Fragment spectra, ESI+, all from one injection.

Spectrum(spectrumId="F1", precMz=383.0903, chargeState="1+", ms2={87.0259: 4, 100.0392: 4, 114.0362: (21, "C5H8NS+"), 115.0383: 2, 121.0276: (100, "C7H5O2+"), 122.0313: 7, 128.0512: (22, "C6H10NS+"), 129.0544: 2, 142.0307: 2, 146.0621: 2, 160.0420: (81, "C6H10NO2S+"), 161.0445: 6, 162.0400: 2, 174.0576: (17, "C7H12NO2S+"), 178.0485: (10, "C9H8NO3+"), 189.0662: 5, 217.0633: 3, 293.0948: 4})
Result: Ion C16H19N2O7S+, likely [M+H]+ of C16H18N2O7S; structure open. Likely class: Carboxylic acids and derivatives. (p = 0.97). RT = 177 s.
Ranked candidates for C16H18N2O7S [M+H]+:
- CC1(C)SC(C(NC(=O)C(=O)c2ccc(O)cc2)C(=O)O)NC1C(=O)O (in silico): 22%
- other: 78%

Spectrum(spectrumId="F2", precMz=309.1803, chargeState="1+", ms2={84.0797: (12, "C5H10N+"), 86.0966: (26, "C5H12N+"), 96.0433: (100, "C5H6NO+"), 120.0826: 5, 128.0711: 6, 130.0642: (7, "C9H8N+"), 130.0857: (19, "C6H12NO2+"), 132.1037: 7, 149.1084: 5, 150.0924: 5, 153.0536: (5, "C8H9O3+"), 160.0575: 5, 163.0592: 7, 172.1281: 6, 176.0701: (11, "C10H10NO2+"), 206.0825: 6, 247.0585: 10, 249.1234: (8, "C13H17N2O3+"), 253.0852: 5, 307.1627: 6, 307.1997: 6, 309.1791: (51, "C16H25N2O4+ precursor")})
Result: Ion C16H25N2O4+, likely [M+H]+ of C16H24N2O4; structure open. (p = 0.90). RT = 175 s

Spectrum(spectrumId="F3", precMz=731.2168, chargeState="1+", ms2={113.0344: 3, 114.0367: 2, 160.0419: (100, "C6H10NO2S+"), 161.0453: 8, 162.0375: 5, 207.0761: (14, "C10H11N2O3+"), 208.0798: 3, 366.1109: 17, 367.1142: 3})
Result: Ion formula C32H39N6O10S2+; adduct and structure open. (p = 0.99). RT = 155 s.
Ranked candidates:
- Amoxicillin, CC1(C)SC2C(NC(=O)C(N)c3ccc(O)cc3)C(=O)N2C1C(=O)O as [2M+H]+: 30%
- amoxicillin diketopiperazine, CC1(C)SC(C2NC(=O)C(c3ccc(O)cc3)NC2=O)NC1C(=O)O as [2M+H]+: 9%
- CC1(C)SC(C(NC(=O)C(N)c2ccc(O)cc2)C(=O)NC(C(=O)NC2C(=O)N3C2SC(C)(C)C3C(=O)O)c2ccc(O)cc2)NC1C(=O)O as [M+H]+: 4%
- other: 57%

Spectrum(spectrumId="F4", precMz=471.2407, chargeState="1+", ms2={107.0844: (14, "C8H11+"), 133.0997: (17, "C10H13+"), 145.1004: (32, "C11H13+"), 147.1162: (27, "C11H15+"), 149.1308: (19, "C11H17+"), 159.1155: (14, "C12H15+"), 161.1320: (26, "C12H17+"), 199.1474: (20, "C15H19+"), 201.1634: (24, "C15H21+"), 213.1633: (18, "C16H21+"), 215.1779: (44, "C16H23+"), 227.1784: (12, "C17H23+"), 247.1690: (12, "C16H23O2+"), 309.2564: (100, "C23H33+"), 310.2610: 30, 319.2404: 19, 337.2524: (39, "C21H37OS+"), 338.2547: 12, 355.2624: (68, "C21H39O2S+"), 356.2648: 15, 407.2255: 51, 408.2260: 15})
Result: Ion formula C24H39O7S+; adduct and structure open. (p = 0.92). RT = 281 s.
Ranked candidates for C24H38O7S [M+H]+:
- CC(CCC(=O)O)C1CCC2C3CCC4CC(OS(=O)(=O)O)CCC4(C)C3CC(=O)C12C (in silico): 13%
- other: 87%

Spectrum(spectrumId="F5", precMz=652.4116, chargeState="1+", ms2={89.0597: (59, "C4H9O2+"), 120.0811: 10, 129.1033: 12, 131.0686: (13, "C6H11O3+"), 133.0852: (100, "C6H13O3+"), 136.0741: 11, 137.0584: (11, "C8H9O2+"), 175.0923: 14, 177.1128: (46, "C11H15NO+•"), 221.1365: (11, "C10H21O5+"), 309.0761: 9, 309.1871: (9, "C14H29O7+"), 342.1087: 9, 373.1764: 8, 463.1455: 10, 498.1881: 10, 589.1763: 9, 632.2106: 8, 635.3842: (20, "C28H59O15+"), 649.2604: 17, 650.2416: 20, 652.4204: 13})
Result: Ion formula C28H62NO15+; adduct and structure open. Likely class: Organooxygen compounds. (p = 0.94). RT = 208 s

Spectrum(spectrumId="F6", precMz=395.1963, chargeState="1+", ms2={107.0486: (48, "C7H7O+"), 133.1020: 5, 134.0617: 4, 145.1012: 4, 152.0701: (11, "C8H10NO2+"), 201.1392: 4, 229.1323: (62, "C14H17N2O+"), 230.1368: 20, 261.1601: 9, 271.1436: (15, "C16H19N2O2+"), 282.2038: 4, 289.1531: (100, "C16H21N2O3+"), 290.1568: 25, 393.2269: 4, 395.1996: 5})
Result: Ion C23H27N2O4+, likely [M+H]+ of C23H26N2O4; structure open. (p = 0.98). RT = 296 s

Spectrum(spectrumId="F7", precMz=217.0962, chargeState="1+", ms2={91.0496: (4, "C2H7N2O2+"), 107.0492: (7, "C7H7O+"), 120.0443: (19, "C7H6NO+"), 131.0452: 5, 132.0603: 4, 144.0428: (5, "C9H6NO+"), 172.0743: (30, "C11H10NO+"), 174.0769: 4, 182.0593: (7, "C12H8NO+"), 184.0637: 8, 189.1013: (12, "C11H13N2O+"), 199.0853: (100, "C12H11N2O+"), 200.0895: 12, 217.0960: (48, "C12H13N2O2+ precursor")})
Result: Ion C12H13N2O2+, likely [M+H]+ of C12H12N2O2; structure open. (p = 0.95). RT = 192 s.
Ranked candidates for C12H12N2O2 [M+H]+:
- 2-[(E)-hydroxyiminomethyl]-5,7-dimethylquinolin-8-ol, Cc1cc(C)c2ccc(C=NO)nc2c1O: 14%
- O=C1c2ccccc2NC2C=CCC2N1O: 9%
- spiro[1H-indole-2,3'-piperidine]-2',3-dione, O=C1NCCCC12Nc1ccccc1C2=O: 6%
- other: 71%

Spectrum(spectrumId="F8", precMz=339.0999, chargeState="1+", ms2={84.0833: 3, 86.0978: 3, 87.0269: 5, 100.0377: 7, 115.0208: (5, "C5H7OS+"), 120.0796: (7, "C8H10N+"), 121.0277: (100, "C7H5O2+"), 122.0325: 5, 124.0739: 3, 128.0513: (38, "C6H10NS+"), 136.0697: 3, 138.0524: 3, 146.0619: (6, "C6H12NOS+"), 162.0886: 3, 174.0574: (18, "C7H12NO2S+"), 175.0664: 3, 178.0492: (9, "C9H8NO3+"), 180.1389: 3, 189.0635: 8, 207.0751: 4, 248.1239: 5, 293.0945: 4})
Result: Ion C15H19N2O5S+, likely [M+H]+ of C15H18N2O5S; structure open. Likely class: Carboxylic acids and derivatives. (p = 0.92). RT = 186 s.
Ranked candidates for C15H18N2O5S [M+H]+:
- CC1(C)SC(CNC(=O)C(=O)c2ccc(O)cc2)NC1C(=O)O (in silico): 12%
- CC1(C)SC(C(C=O)NC(=O)c2ccccc2O)NC1C(=O)O (in silico): 4%
- other: 84%

Spectrum(spectrumId="F9", precMz=244.1692, chargeState="1+", ms2={105.0720: 4, 107.0483: (6, "C7H7O+"), 121.0676: 2, 133.0639: (30, "C9H9O+"), 134.0679: 4, 135.0866: 2, 145.0629: 20, 147.0777: 2, 155.0610: 3, 157.0638: (57, "C11H9O+"), 158.0687: 7, 159.0799: (16, "C11H11O+"), 171.1189: 3, 185.0952: (6, "C13H13O+"), 199.1104: (100, "C14H15O+"), 200.1124: 6, 201.1261: (52, "C14H17O+"), 202.1290: 10, 215.1404: 4, 227.1414: 3, 228.1000: 4, 244.1691: (70, "C16H22NO+ precursor")})
Result: Ion formula C16H22NO+; adduct and structure open. Likely class: Morphinans. (p = 1.00). RT = 179 s

Spectrum(spectrumId="F10", precMz=256.1900, chargeState="1+", ms2={91.0535: 3, 95.0848: (10, "C7H11+"), 109.1004: (4, "C8H13+"), 119.0847: (7, "C9H11+"), 137.0957: (20, "C9H13O+"), 138.1005: 2, 152.1427: (6, "C10H18N+"), 154.1221: (5, "C9H16NO+"), 180.1374: (100, "C11H18NO+"), 181.1409: 13, 198.1478: (38, "C11H20NO2+"), 199.1505: 5, 256.1904: (2, "C14H26NO3+ precursor")})
Result: Ion C14H26NO3+, likely [M+H]+ of C14H25NO3; structure open. (p = 0.93). RT = 157 s.
Ranked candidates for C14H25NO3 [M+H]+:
- CC(=O)CC(C)NCC1(CC(=O)O)CCCCC1 (in silico): 19%
- other: 81%

Spectrum(spectrumId="F11", precMz=333.1804, chargeState="1+", ms2={120.0806: (9, "C8H10N+"), 213.1008: (12, "C13H13N2O+"), 217.1319: (11, "C13H17N2O+"), 227.1176: (26, "C14H15N2O+"), 228.1238: (18, "C14H16N2O+•"), 240.1240: 9, 241.1322: (10, "C15H17N2O+"), 242.1395: 10, 243.1478: (46, "C15H19N2O+"), 244.1521: 9, 245.1286: 73, 246.1290: 10, 255.1478: (10, "C16H19N2O+"), 257.1638: (100, "C16H21N2O+"), 258.1678: 15, 260.1525: 21, 283.1432: (10, "C17H19N2O2+"), 287.1385: (22, "C16H19N2O3+"), 301.1522: (26, "C17H21N2O3+"), 302.1628: 33, 303.1639: 9, 333.1781: (9, "C18H25N2O4+ precursor")})
Result: Ion C18H25N2O4+, likely [M+H]+ of C18H24N2O4; structure open. (p = 0.91). RT = 249 s

Spectrum(spectrumId="F12", precMz=256.2993, chargeState="1+", ms2={71.0871: 5, 93.0690: 4, 144.1736: (37, "C9H22N+"), 145.1765: 2, 178.1006: 3, 186.2210: (3, "C12H28N+"), 197.1073: 6, 206.1132: 3, 215.1160: 4, 256.2999: (100, "C17H38N+ precursor")})
Result: Ion formula C17H38N+; adduct and structure open. Likely class: Organonitrogen compounds. (p = 1.00). RT = 332 s

Spectrum(spectrumId="F13", precMz=323.1589, chargeState="1+", ms2={96.0806: 3, 108.0804: (5, "C7H10N+"), 124.0742: (17, "C7H10NO+"), 136.0746: (35, "C8H10NO+"), 137.0768: 3, 164.0697: (100, "C9H10NO2+"), 165.0729: 11, 182.0800: (11, "C9H12NO3+"), 208.1313: 2})
Result: Ion formula C16H23N2O5+; adduct and structure open. (p = 0.98). RT = 187 s

Spectrum(spectrumId="F14", precMz=461.2529, chargeState="1+", ms2={95.0482: (100, "C6H7O+"), 133.1006: (36, "C10H13+"), 147.1156: (31, "C11H15+"), 161.0949: (31, "C11H13O+"), 171.0800: (35, "C12H11O+"), 183.1145: 32, 185.0955: (42, "C13H13O+"), 197.0945: (32, "C14H13O+"), 199.1112: (36, "C14H15O+"), 211.1113: (43, "C15H15O+"), 223.1111: (42, "C16H15O+"), 229.0848: (30, "C14H13O3+"), 237.1259: (43, "C17H17O+"), 251.1407: (33, "C18H19O+"), 263.1417: 30, 265.1208: 33, 277.1582: 38, 305.1526: 47, 361.2139: (44, "C25H29O2+"), 389.2094: (93, "C26H29O3+"), 407.2222: 69, 425.2298: (32, "C26H33O5+")})
Result: Ion C26H37O7+, likely [M+H]+ of C26H36O7; structure open. (p = 0.90). RT = 281 s.
Ranked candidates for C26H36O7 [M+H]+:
- Tridesacetoxykhivorin, CC1(C)C(O)CC(O)C2(C)C1CC(O)C1(C)C2CCC2(C)C(c3ccoc3)OC(=O)C3OC321: 15%
- CC1(C)C(O)CC(O)C2(C)C1CC(=O)C1(C)C2CCC2(C)C(c3ccoc3)OC(=O)CC21O: 5%
- other: 80%

Spectrum(spectrumId="F15", precMz=278.1379, chargeState="1+", ms2={80.0499: (7, "C5H6N+"), 84.9621: 5, 91.0529: (14, "C7H7+"), 93.0701: (17, "C7H9+"), 95.0856: (51, "C7H11+"), 109.1000: (12, "C8H13+"), 112.0877: 5, 114.0356: 5, 119.0843: (21, "C9H11+"), 124.0383: (100, "C6H6NO2+"), 125.0434: 12, 137.0946: (11, "C9H13O+"), 159.0479: 5, 191.0720: 6, 219.1034: 6, 235.1466: 6, 278.1408: 16})
Result: Ion formula C15H20NO4+; adduct and structure open. (p = 0.95). RT = 135 s

Spectrum(spectrumId="F16", precMz=517.2428, chargeState="1+", ms2={95.0482: (24, "C6H7O+"), 133.1023: 18, 142.9389: 22, 159.1164: (23, "C12H15+"), 171.0803: (24, "C12H11O+"), 171.1152: (32, "C13H15+"), 173.0968: 26, 185.0957: (100, "C13H13O+"), 199.1107: (45, "C14H15O+"), 211.1119: 17, 223.1093: (31, "C16H15O+"), 227.1077: 17, 235.1097: (17, "C17H15O+"), 237.1276: 36, 245.1176: 36, 251.1429: (27, "C18H19O+"), 283.1317: (27, "C18H19O3+"), 333.1819: (26, "C23H25O2+"), 351.1919: (40, "C23H27O3+"), 379.1897: (40, "C24H27O4+"), 397.1977: (23, "C24H29O5+"), 439.2152: 17})
Result: Ion C28H37O9+, likely [M+H]+ of C28H36O9; structure open. (p = 0.92). RT = 288 s

Spectrum(spectrumId="F17", precMz=285.1798, chargeState="1+", ms2={96.0443: (10, "C5H6NO+"), 97.0282: (15, "C5H5O2+"), 110.0664: 10, 120.0802: (11, "C8H10N+"), 123.0426: (7, "C7H7O2+"), 132.0682: 6, 138.1283: 13, 149.0866: 6, 154.1224: (35, "C9H16NO+"), 155.1253: 6, 160.0747: 10, 166.1218: (55, "C10H16NO+"), 167.1180: 12, 170.0797: (7, "C8H12NO3+"), 195.1101: 8, 199.0857: 6, 219.1476: (8, "C13H19N2O+"), 220.1307: (8, "C13H18NO2+"), 249.1582: (16, "C14H21N2O2+"), 250.1422: (100, "C14H20NO3+"), 251.1478: 12, 283.1449: 7})
Result: Ion formula C14H25N2O4+; adduct and structure open. (p = 0.95). RT = 174 s

Spectrum(spectrumId="F18", precMz=311.0908, chargeState="1+", ms2={119.0489: (4, "C8H7O+"), 131.0485: (8, "C9H7O+"), 147.0438: (18, "C9H7O2+"), 154.1219: 6, 155.1249: 6, 166.0832: 3, 191.0838: (5, "C15H11+"), 194.0739: 3, 195.0800: (7, "C14H11O+"), 205.0650: 5, 209.0955: (7, "C15H13O+"), 219.0810: 11, 223.0742: (100, "C15H11O2+"), 224.0779: 16, 229.0756: 4, 233.0591: (10, "C16H9O2+"), 237.0895: (24, "C16H13O2+"), 247.0763: 3, 251.0700: (47, "C16H11O3+"), 252.0717: 9, 265.0856: 3, 266.0818: 3})
Result: Ion formula C18H15O5+; adduct and structure open. (p = 0.99). RT = 213 s

Spectrum(spectrumId="F19", precMz=318.1908, chargeState="1+", ms2={95.0850: (12, "C7H11+"), 111.0432: (36, "C6H7O2+"), 137.0943: 11, 138.1263: (10, "C9H16N+"), 152.1064: (6, "C9H14NO+"), 154.1218: (55, "C9H16NO+"), 155.1261: 6, 166.1216: (41, "C10H16NO+"), 167.1242: 7, 180.1364: (9, "C11H18NO+"), 196.1319: (64, "C11H18NO2+"), 197.1362: 9, 222.1494: 5, 246.1479: (24, "C15H20NO2+"), 247.1524: 6, 264.1580: (45, "C15H22NO3+"), 265.1608: 7, 282.1702: 26, 283.1718: 5, 300.1791: (100, "C15H26NO5+"), 301.1830: 14, 318.1898: (7, "C15H28NO6+ precursor")})
Result: Ion C15H28NO6+, likely [M+H]+ of C15H27NO6; structure open. (p = 0.95). RT = 134 s

Spectrum(spectrumId="F20", precMz=268.1537, chargeState="1+", ms2={95.0845: (4, "C7H11+"), 97.0281: (22, "C5H5O2+"), 98.0318: 2, 114.0548: 3, 137.0367: 2, 137.0950: (7, "C9H13O+"), 138.1265: (26, "C9H16N+"), 139.1330: 2, 154.1217: (84, "C9H16NO+"), 155.1245: 6, 166.1220: (100, "C10H16NO+"), 167.1250: 11, 168.0772: 2, 180.1366: 4, 196.1325: 4, 204.1376: 3, 208.1317: (5, "C12H18NO2+"), 222.1512: 4, 232.1319: (18, "C14H18NO2+"), 234.1419: 2, 250.1425: (74, "C14H20NO3+"), 251.1461: 12})
Result: Ion formula C14H22NO4+; adduct and structure open. (p = 0.99). RT = 201 s

Spectrum(spectrumId="F21", precMz=322.2009, chargeState="1+", ms2={96.0436: 3, 96.0797: 4, 124.0751: (13, "C7H10NO+"), 136.0749: (37, "C8H10NO+"), 137.0800: 3, 161.1064: 4, 164.0698: (100, "C9H10NO2+"), 165.0736: 9, 166.1219: 2, 182.0806: (10, "C9H12NO3+"), 222.1489: 2, 322.1965: (2, "C18H28NO4+ precursor")})
Result: Ion formula C18H28NO4+; adduct and structure open. (p = 0.99). RT = 186 s

Spectrum(spectrumId="F22", precMz=361.2480, chargeState="1+", ms2={137.0944: 2, 138.1272: 3, 166.1217: (32, "C10H16NO+"), 167.1252: 4, 180.1374: (7, "C11H18NO+"), 190.1213: 2, 208.1323: (100, "C12H18NO2+"), 209.1355: 12, 343.2359: 3, 361.2469: (15, "C21H33N2O3+ precursor")})
Result: Ion C21H33N2O3+, likely [M+H]+ of C21H32N2O3; structure open. (p = 0.72). RT = 322 s.
Ranked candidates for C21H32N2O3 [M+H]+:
- O=C(CN1CC2(CCCCC2)CC1=O)CN1CC2(CCCCC2)CC1=O (in silico): 13%
- other: 87%

Spectrum(spectrumId="F23", precMz=275.1021, chargeState="1+", ms2={86.0975: 3, 123.0454: 4, 130.0648: 3, 146.0621: 3, 147.0501: 3, 169.0760: (10, "C11H9N2+"), 175.0816: 3, 183.0890: 4, 184.0779: 2, 187.0844: 3, 197.0717: 3, 198.0771: 3, 199.0856: (10, "C12H11N2O+"), 213.1015: (5, "C13H13N2O+"), 214.0804: 3, 215.0814: (100, "C12H11N2O2+"), 216.0878: (40, "C12H12N2O2+•"), 217.0924: 3, 229.0971: (23, "C13H13N2O2+"), 230.1029: 11, 257.0912: (7, "C14H13N2O3+"), 275.1019: (18, "C14H15N2O4+ precursor")})
Result: Ion C14H15N2O4+, likely [M+H]+ of C14H14N2O4; structure open. (p = 0.77). RT = 162 s

Spectrum(spectrumId="F24", precMz=334.2737, chargeState="1+", ms2={80.0489: (15, "C5H6N+"), 83.0854: (2, "C6H11+"), 334.2734: (100, "C21H36NO2+ precursor")})
Result: Ion formula C21H36NO2+; adduct and structure open. (p = 0.99). RT = 311 s

Spectrum(spectrumId="F25", precMz=379.2587, chargeState="1+", ms2={137.0952: 2, 166.1217: (10, "C10H16NO+"), 180.1371: (6, "C11H18NO+"), 208.1325: (100, "C12H18NO2+"), 209.1352: 12, 226.1426: (23, "C12H20NO3+"), 227.1467: 3, 361.2461: (4, "C21H33N2O3+"), 379.2586: (2, "C21H35N2O4+ precursor")})
Result: Tentative composition C21H35N2O4+. (p = 0.83). RT = 244 s

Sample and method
Source: Homo sapiens
Instrument: maXis
Preparation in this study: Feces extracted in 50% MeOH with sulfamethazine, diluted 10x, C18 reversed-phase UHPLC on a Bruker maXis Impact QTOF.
Run details: material: feces; clinical group: HIV infection with opioid and methamphetamine addiction; method: C18 RP-UHPLC, Bruker maXis Impact; extract: 50% methanol; treatment: no buffer
Project: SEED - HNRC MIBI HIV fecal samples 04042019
